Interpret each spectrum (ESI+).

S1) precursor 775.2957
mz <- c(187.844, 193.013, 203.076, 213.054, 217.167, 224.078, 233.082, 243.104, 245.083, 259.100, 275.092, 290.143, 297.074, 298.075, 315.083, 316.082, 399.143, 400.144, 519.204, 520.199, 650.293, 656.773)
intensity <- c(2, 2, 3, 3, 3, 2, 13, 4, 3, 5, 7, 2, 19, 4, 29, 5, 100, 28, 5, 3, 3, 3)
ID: The ion is C40H48NaO14+. Class: Coumarins and derivatives. Confidence 0.92. Retention 387 s.

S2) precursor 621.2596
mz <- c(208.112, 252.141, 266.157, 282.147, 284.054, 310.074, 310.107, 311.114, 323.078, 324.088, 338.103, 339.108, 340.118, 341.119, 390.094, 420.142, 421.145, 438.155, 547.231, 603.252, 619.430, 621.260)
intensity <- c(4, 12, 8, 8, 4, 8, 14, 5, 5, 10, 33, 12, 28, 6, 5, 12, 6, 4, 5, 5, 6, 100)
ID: Ion C28H36F3N8O3S+; neutral C28H35F3N8O3S, RDBE 14; structure open. Retention 494 s.

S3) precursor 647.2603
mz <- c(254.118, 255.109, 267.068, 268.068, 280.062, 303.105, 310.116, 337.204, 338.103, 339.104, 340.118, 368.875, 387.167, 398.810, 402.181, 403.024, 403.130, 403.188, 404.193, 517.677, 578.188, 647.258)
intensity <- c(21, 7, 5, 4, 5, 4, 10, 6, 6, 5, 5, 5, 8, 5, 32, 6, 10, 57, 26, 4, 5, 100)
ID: No annotation. Retention 576 s.

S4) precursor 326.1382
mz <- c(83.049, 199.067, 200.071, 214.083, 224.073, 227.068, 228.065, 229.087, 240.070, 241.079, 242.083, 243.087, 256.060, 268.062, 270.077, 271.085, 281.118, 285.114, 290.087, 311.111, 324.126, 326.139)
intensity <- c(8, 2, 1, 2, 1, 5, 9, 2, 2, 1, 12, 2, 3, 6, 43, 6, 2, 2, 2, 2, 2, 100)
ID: C19H20NO4+; most likely C19H19NO4 as [M+H]+. No structure assigned. Confidence 0.93. Retention 343 s.
Candidates for C19H19NO4 [M+H]+, with the chance of each: Glycocitrine-I, CC(C)=CCc1c(O)cc(O)c2c(=O)c3cccc(O)c3n(C)c12 (6%) | Buxifoliadine C, COc1cc2[nH]c3c(O)cccc3c(=O)c2c(O)c1CC=C(C)C (5%) | not listed (89%)

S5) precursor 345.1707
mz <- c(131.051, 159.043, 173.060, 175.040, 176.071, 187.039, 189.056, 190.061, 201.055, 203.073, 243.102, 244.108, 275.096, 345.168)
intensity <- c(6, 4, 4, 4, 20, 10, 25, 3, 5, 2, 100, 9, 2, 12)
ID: C20H25O5+; most likely C20H24O5 as [M+H]+. No structure assigned. Confidence 0.97. Retention 431 s.
Candidates for C20H24O5 [M+H]+, with the chance of each: C=C(C)C(COC(=O)CC(C)C)c1c(OC)ccc2ccc(=O)oc12 (7%) | COc1ccc2ccc(=O)oc2c1CC=C(C)COC(=O)CC(C)C (5%) | not listed (88%)

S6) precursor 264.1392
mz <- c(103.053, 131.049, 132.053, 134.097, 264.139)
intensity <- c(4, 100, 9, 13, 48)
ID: The ion is C18H18NO+. Confidence 0.97. Retention 375 s.

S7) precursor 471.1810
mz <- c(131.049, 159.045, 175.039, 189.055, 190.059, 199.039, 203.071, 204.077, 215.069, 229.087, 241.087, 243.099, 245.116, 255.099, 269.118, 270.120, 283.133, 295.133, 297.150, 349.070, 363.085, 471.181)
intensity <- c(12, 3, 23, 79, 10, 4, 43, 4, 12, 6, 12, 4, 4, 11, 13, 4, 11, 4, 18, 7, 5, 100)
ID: C29H27O6+; most likely C29H26O6 as [M+H]+. No structure assigned. Class: Coumarins and derivatives. Confidence 0.93. Retention 402 s.

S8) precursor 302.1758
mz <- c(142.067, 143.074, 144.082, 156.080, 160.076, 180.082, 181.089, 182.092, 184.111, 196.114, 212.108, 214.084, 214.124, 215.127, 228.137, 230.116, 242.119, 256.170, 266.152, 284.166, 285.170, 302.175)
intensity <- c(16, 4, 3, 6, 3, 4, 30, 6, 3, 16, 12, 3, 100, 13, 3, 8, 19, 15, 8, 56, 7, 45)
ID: C18H24NO3+; most likely C18H23NO3 as [M+H]+. No structure assigned. Confidence 0.95. Retention 271 s.

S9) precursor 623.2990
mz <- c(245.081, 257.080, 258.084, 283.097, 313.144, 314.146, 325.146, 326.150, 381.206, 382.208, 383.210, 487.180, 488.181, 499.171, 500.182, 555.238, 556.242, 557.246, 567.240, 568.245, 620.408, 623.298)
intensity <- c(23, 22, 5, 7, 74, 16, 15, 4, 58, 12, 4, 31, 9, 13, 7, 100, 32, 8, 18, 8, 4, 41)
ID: C39H43O7+; most likely C39H42O7 as [M+H]+. No structure assigned. Confidence 0.90. Retention 664 s.

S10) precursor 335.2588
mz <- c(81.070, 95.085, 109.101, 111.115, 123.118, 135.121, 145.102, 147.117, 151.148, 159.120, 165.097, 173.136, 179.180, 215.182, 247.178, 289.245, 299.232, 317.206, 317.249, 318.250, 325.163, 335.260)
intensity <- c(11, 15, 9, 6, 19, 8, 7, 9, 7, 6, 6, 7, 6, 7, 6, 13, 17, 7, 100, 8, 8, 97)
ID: The ion is C21H35O3+. Confidence 1.00. Retention 585 s.
Candidates for C21H34O3 [M+H]+, with the chance of each: CC(=O)C1(O)CCC2C3CCC4CC(O)CCC4(C)C3CCC21C (20%) | CC(=O)C1CCC2C3CCC4CCCC(O)(O)C4(C)C3CCC12C (6%) | CCC1CCC2C3CCC4CCC(O)(O)C(=O)C4(C)C3CCC12C (4%) | not listed (70%)

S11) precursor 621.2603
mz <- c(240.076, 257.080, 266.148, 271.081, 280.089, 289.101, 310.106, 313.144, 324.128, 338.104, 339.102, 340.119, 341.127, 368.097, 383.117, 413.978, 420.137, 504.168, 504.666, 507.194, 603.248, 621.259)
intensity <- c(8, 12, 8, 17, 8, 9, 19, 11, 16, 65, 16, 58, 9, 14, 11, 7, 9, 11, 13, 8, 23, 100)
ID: Best formula C30H33FN8O6 as [M+H]+; not identified further. Retention 462 s.

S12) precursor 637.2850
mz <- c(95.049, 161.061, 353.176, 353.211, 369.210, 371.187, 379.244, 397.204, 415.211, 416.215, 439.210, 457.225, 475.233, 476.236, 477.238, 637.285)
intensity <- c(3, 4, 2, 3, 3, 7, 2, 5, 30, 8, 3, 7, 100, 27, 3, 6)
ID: C32H45O13+; most likely C32H44O13 as [M+H]+. No structure assigned. Confidence 0.93. Retention 258 s.

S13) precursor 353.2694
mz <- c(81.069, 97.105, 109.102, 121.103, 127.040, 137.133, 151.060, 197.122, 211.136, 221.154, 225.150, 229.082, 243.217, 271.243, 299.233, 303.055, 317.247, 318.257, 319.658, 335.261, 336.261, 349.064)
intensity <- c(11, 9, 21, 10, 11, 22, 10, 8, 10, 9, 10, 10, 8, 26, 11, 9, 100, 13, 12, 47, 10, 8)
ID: The ion is C21H37O4+. Confidence 0.96. Retention 519 s.
Candidates for C21H36O4 [M+H]+, with the chance of each: CCCCCC(C)(O)C=CC1CCC(=O)C1CCCCCCC(=O)O (14%) | CCCCCC(C)(O)CCC1=CCC(=O)C1CCCCCCC(=O)O (4%) | not listed (82%)

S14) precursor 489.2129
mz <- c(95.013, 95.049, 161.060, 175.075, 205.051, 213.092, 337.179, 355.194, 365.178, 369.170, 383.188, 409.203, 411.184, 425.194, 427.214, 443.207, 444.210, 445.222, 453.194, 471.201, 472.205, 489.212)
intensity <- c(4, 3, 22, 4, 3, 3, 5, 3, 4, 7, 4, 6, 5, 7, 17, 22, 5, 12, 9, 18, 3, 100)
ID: C26H33O9+; most likely C26H32O9 as [M+H]+. No structure assigned. Confidence 0.97. Retention 259 s.

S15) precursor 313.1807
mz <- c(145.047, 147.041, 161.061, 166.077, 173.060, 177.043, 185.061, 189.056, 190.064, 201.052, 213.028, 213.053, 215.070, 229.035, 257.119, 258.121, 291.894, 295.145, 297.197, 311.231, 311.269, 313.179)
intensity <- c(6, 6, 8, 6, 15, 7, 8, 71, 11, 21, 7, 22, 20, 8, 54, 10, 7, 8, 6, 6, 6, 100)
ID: Unassigned. Retention 511 s.

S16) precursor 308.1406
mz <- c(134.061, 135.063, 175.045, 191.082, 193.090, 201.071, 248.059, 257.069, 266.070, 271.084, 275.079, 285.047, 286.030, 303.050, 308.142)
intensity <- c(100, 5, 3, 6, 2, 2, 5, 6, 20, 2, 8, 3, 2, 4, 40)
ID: C18H18N3O2+; most likely C18H17N3O2 as [M+H]+. No structure assigned. Confidence 0.95. Retention 282 s.
Candidates for C18H17N3O2 [M+H]+, with the chance of each: Anitrazafen, COc1ccc(-c2nnc(C)nc2-c2ccc(OC)cc2)cc1 (37%) | CNc1ccccc1C(=O)NCC(=O)c1c[nH]c2ccccc12 (in silico) (7%) | not listed (56%)

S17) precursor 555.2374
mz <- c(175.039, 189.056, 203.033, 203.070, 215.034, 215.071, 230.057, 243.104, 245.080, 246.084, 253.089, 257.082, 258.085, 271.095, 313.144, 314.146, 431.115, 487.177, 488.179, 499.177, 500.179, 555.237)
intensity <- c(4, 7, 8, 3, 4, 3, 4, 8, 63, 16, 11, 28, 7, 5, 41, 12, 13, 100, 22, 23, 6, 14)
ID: C34H35O7+; most likely C34H34O7 as [M+H]+. No structure assigned. Confidence 0.92. Retention 574 s.

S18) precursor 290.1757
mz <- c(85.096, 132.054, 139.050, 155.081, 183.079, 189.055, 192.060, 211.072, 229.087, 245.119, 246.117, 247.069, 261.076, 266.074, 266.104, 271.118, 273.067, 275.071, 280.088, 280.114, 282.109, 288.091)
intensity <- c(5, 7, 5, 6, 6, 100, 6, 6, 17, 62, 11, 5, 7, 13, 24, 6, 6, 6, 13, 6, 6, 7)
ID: The ion is C17H24NO3+. Confidence 0.98. Retention 379 s.

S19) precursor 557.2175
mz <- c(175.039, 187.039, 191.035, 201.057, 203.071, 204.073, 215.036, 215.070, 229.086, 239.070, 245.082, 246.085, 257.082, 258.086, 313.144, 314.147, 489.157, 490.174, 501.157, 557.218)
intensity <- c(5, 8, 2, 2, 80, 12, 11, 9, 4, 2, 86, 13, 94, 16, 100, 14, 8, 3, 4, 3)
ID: C33H33O8+; most likely C33H32O8 as [M+H]+. No structure assigned. Class: Coumarins and derivatives. Confidence 0.97. Retention 484 s.
Candidates for C33H32O8 [M+H]+, with the chance of each: C=CC(C)(C)c1c2c(c(OC3c4c(ccc5ccc(=O)oc45)OC(C)(C)C3O)c3ccc(=O)oc13)C=CC(C)(C)O2 (19%) | not listed (81%)

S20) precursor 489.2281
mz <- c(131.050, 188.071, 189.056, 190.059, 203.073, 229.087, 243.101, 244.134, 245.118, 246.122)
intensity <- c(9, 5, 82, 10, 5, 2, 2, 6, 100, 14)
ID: The ion is C30H33O6+. Confidence 0.96. Retention 380 s.

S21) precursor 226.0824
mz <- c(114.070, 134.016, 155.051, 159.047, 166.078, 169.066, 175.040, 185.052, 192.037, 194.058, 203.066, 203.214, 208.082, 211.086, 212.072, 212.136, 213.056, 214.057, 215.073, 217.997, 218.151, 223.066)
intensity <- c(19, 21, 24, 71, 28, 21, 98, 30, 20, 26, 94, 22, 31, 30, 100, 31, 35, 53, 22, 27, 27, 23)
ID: No annotation. Retention 558 s.

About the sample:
Organism: Citrus sinensis
Mass spectrometer: maXis 4G
Preparation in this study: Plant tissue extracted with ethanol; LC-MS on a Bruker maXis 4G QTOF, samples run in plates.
Sample metadata: strain: Hamlin; genotype: rootstock: Swingle; material: Roots; hlb disease rating: 3
Title: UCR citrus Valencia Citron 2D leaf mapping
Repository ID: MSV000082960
